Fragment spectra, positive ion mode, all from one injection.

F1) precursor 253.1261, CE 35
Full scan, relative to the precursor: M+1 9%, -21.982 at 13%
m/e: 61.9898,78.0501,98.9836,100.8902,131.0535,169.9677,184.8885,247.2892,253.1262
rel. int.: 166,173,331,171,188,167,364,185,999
Unassigned. Eluted at 587 s.

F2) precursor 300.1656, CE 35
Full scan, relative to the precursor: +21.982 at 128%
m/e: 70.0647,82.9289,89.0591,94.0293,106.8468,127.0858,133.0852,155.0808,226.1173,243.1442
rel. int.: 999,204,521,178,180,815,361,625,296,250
Ion C12H22N5O4+, likely [M+H]+ of C12H21N5O4; structure open. Estimated probability 0.97. Eluted at 593 s.
Chance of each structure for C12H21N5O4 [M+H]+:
- CC(NC(=O)C1CCCN1C(=O)CN)C(=O)NCC(N)=O (in silico) 21%
- other 79%

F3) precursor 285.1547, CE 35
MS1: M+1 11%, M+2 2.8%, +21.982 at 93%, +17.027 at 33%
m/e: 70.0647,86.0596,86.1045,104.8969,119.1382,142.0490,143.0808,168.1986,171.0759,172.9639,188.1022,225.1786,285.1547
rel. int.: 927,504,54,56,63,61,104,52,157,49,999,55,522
Ion formula C12H21N4O4+; adduct and structure open. Estimated probability 1.00. Eluted at 598 s.

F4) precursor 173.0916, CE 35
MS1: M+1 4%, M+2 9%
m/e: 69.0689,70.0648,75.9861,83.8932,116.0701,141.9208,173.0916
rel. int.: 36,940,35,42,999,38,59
Main product ions: 116.0701 C5H10NO2+, 70.0648 C4H8N+. Ion formula C7H13N2O3+; adduct and structure open. Likely class: Carboxylic acids and derivatives. May be an in-source fragment. Estimated probability 1.00. Eluted at 616 s.

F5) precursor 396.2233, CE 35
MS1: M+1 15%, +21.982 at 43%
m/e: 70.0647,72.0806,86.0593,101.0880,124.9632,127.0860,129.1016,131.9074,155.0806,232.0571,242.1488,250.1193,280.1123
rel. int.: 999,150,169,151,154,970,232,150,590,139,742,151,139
Ion C18H30N5O5+, likely [M+H]+ of C18H29N5O5; structure open. Likely class: Carboxylic acids and derivatives. Estimated probability 0.94. Eluted at 588 s.
Chance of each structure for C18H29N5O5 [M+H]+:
- NCC(=O)N1CCCC1C(=O)N1CC(O)CC1C(=O)NCC(=O)N1CCCC1 (in silico) 15%
- other 85%

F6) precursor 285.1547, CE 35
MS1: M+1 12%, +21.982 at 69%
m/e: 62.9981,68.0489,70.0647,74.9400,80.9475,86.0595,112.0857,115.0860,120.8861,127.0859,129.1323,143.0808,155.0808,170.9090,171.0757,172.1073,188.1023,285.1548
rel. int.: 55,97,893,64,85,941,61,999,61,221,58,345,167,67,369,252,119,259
Ion C12H21N4O4+, likely [M+H]+ of C12H20N4O4; structure open. Estimated probability 1.00. Eluted at 592 s.
Chance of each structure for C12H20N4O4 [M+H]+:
- NC(=O)C1CCCN1C(=O)CNC(=O)C1CC(O)CN1 (in silico) 21%
- other 79%

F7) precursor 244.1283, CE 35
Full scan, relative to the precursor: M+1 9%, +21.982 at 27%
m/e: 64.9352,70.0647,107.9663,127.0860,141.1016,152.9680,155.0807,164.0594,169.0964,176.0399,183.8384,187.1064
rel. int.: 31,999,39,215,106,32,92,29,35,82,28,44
Fragments: 187.1064 C8H15N2O3+, 155.0807 C7H11N2O2+, 141.1016 C7H13N2O+, 127.0860 C6H11N2O+, 70.0647 C4H8N+. Ion C10H18N3O4+, likely [M+H]+ of C10H17N3O4; structure open. Estimated probability 0.98. Eluted at 590 s.
Chance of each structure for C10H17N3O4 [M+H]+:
- Gly-Pro-Ala, CC(NC(=O)C1CCCN1C(=O)CN)C(=O)O 21%
- Pro-Ala-Gly, CC(NC(=O)C1CCCN1)C(=O)NCC(=O)O 5%
- other 74%

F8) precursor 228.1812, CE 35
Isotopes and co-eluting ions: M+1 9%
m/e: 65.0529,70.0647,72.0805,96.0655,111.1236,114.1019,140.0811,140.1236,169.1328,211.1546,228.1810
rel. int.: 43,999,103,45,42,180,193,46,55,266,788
Ion C10H22N5O+, likely [M+H]+ of C10H21N5O; structure open. Estimated probability 0.98. Eluted at 616 s.
Chance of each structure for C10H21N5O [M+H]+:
- N=C(N)NCCCCNC(=O)C1CCCN1 (in silico) 16%
- other 84%

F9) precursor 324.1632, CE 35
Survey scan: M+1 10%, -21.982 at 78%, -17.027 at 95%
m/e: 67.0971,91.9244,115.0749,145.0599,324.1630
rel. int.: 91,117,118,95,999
Ion formula C12H23N5NaO4+; adduct and structure open. Another ion of the same compound would help confirm this. Estimated probability 0.91. Eluted at 596 s.

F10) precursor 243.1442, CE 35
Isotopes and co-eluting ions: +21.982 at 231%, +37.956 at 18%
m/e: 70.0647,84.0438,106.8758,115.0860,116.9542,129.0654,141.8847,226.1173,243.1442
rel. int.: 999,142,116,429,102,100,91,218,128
Fragment formulas: 226.1173 C10H16N3O3+, 115.0860 C5H11N2O+, 70.0647 C4H8N+. Ion C10H19N4O3+, likely [M+H]+ of C10H18N4O3; structure open. Estimated probability 0.98. Eluted at 583 s.
Chance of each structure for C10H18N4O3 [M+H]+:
- NC(=O)CCC(N)C(=O)NC(=O)C1CCCN1 (in silico) 7%
- 2-(pyrrolidine-2-carbonylamino)pentanediamide, NC(=O)CCC(NC(=O)C1CCCN1)C(N)=O (in silico) 6%
- other 87%

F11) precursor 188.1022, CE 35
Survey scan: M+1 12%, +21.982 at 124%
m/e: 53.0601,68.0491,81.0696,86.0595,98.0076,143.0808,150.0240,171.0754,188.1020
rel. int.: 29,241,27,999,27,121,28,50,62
Ion formula C7H14N3O3+; adduct and structure open. Likely class: Carboxylic acids and derivatives. Estimated probability 1.00. Eluted at 591 s.

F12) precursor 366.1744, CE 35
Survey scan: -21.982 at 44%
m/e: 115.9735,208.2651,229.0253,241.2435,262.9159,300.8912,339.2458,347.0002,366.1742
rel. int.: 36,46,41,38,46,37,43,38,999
No confident match or formula. Eluted at 597 s.

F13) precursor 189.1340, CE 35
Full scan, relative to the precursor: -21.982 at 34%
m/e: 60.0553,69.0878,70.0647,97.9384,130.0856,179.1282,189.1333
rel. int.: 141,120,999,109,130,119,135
Ion C7H17N4O2+, likely [M+H]+ of C7H16N4O2; structure open. Likely class: Carboxylic acids and derivatives. Estimated probability 0.98. Eluted at 616 s.
Chance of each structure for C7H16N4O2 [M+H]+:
- Arginine methyl ester, COC(=O)C(N)CCCN=C(N)N 22%
- other 78%

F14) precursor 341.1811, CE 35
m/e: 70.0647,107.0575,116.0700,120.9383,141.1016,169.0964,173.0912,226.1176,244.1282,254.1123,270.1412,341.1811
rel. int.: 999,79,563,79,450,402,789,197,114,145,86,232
Ion C15H25N4O5+, likely [M+H]+ of C15H24N4O5; structure open. Estimated probability 1.00. Eluted at 589 s.
Chance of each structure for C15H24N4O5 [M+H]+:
- CC(NC(=O)C1CCCN1)C(=O)NCC(=O)N1CCCC1C(=O)O (in silico) 23%
- other 77%

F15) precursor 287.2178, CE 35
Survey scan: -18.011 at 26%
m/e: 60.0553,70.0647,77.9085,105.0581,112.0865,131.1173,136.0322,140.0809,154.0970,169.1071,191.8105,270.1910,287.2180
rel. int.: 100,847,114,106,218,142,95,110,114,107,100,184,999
Ion C12H27N6O2+, likely [M+H]+ of C12H26N6O2; structure open. Estimated probability 0.97. Eluted at 597 s.
Chance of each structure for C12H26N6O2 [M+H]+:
- CC(C)CNC(=O)CNC(=O)C(N)CCCN=C(N)N (in silico) 19%
- other 81%

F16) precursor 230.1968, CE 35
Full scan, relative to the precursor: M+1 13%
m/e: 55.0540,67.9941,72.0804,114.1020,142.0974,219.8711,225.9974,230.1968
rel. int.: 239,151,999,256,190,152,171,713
Main product ions: 114.1020 C5H12N3+, 72.0804 C4H10N+. Ion C10H24N5O+, likely [M+H]+ of C10H23N5O; structure open. Estimated probability 0.96. Eluted at 611 s.
Chance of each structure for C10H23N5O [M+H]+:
- CC(C)C(N)C(=O)NCCCCNC(=N)N (in silico) 15%
- CC(C)C(NC(=O)C(N)CCCN)C(=N)N 4%
- N=C(NCCCCN)NCCCCNC=O (in silico) 3%
- other 78%

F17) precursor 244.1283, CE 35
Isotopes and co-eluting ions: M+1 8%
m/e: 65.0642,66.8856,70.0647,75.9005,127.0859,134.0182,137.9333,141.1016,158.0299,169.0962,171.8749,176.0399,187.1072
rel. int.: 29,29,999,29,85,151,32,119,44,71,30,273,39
Ion C10H18N3O4+, likely [M+H]+ of C10H17N3O4; structure open. Estimated probability 0.95. Eluted at 587 s.
Chance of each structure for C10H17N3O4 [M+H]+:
- Gly-Pro-Ala, CC(NC(=O)C1CCCN1C(=O)CN)C(=O)O 21%
- Pro-Ala-Gly, CC(NC(=O)C1CCCN1)C(=O)NCC(=O)O 5%
- other 74%

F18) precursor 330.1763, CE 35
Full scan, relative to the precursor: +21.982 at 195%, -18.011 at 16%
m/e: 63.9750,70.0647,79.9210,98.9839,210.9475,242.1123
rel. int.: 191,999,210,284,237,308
Unknown. Eluted at 612 s.

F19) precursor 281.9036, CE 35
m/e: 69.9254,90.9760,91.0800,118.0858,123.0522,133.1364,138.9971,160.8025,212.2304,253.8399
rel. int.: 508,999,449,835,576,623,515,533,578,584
No annotation. Eluted at 586 s.

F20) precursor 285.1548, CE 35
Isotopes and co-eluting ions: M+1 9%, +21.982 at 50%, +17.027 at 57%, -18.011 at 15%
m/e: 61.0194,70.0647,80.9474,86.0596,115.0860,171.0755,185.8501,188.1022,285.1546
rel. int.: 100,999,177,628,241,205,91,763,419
Ion C12H21N4O4+, likely [M+H]+ of C12H20N4O4; structure open. Estimated probability 0.99. Eluted at 595 s.
Chance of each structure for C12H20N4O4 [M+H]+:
- NC(=O)CNC(=O)C1CC(O)CN1C(=O)C1CCCN1 (in silico) 21%
- other 79%

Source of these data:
Organism: Homo sapiens
Acquired on: Obitrap ID-X Tribrid
Study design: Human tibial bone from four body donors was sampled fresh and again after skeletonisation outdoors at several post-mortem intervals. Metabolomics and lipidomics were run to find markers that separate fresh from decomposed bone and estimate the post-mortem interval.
Decomposition stage: Fresh
Method: HILIC, positive ESI, metabolomics
Material: tibial bone
Clinical group: deceased body donor
Time: 2-10 days (fresh, pre-placement)
Data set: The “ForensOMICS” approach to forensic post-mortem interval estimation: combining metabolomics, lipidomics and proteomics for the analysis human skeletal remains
